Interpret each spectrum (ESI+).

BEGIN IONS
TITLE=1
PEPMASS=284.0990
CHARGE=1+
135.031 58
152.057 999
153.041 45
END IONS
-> Ion C10H14N5O5+, likely [M+H]+ of C10H13N5O5; structure open. Likely class: Purine nucleosides. (p = 1.00). It comes off at 288 s. Collision energy 35.
Candidates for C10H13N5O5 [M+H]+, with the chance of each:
- 43% Guanosine, Nc1nc2c(ncn2C2OC(CO)C(O)C2O)c(=O)[nH]1
- 57% none of these
Annotated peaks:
- 135.031 C5H3N4O+
- 152.057 C5H6N5O+
- 153.041 C5H5N4O2+

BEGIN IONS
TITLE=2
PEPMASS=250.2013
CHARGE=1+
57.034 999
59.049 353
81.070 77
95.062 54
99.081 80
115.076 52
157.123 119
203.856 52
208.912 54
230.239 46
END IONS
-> Ion formula probably C12H28NO4+. (p = 0.67). It comes off at 289 s. Collision energy 35.
Annotated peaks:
- 57.034 C3H5O+
- 59.049 C3H7O+
- 81.070 C6H9+
- 99.081 C6H11O+
- 115.076 C6H11O2+
- 157.123 C9H17O2+ (C3H11NO2 lost)

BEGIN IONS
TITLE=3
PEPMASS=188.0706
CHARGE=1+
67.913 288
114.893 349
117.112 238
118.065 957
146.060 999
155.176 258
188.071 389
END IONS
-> Ion formula C11H10NO2+; adduct and structure open. (p = 0.99). It comes off at 289 s. Collision energy 35.
Annotated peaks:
- 118.065 C8H8N+ (C3H2O2 lost)
- 146.060 C9H8NO+ (C2H2O lost)
- 188.071 C11H10NO2+ precursor

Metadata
Sample origin: Vibrio cholerae
Mass spectrometer: Thermo Fusion Orbitrap
Study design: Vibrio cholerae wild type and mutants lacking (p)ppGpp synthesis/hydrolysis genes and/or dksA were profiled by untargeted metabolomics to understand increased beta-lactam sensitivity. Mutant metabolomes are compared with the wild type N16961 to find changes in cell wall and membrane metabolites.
This injection: material: bacterial cells; strain: N16961 background; method: hilic pos; genotype: wild type; sample source: Bacterial origin
Data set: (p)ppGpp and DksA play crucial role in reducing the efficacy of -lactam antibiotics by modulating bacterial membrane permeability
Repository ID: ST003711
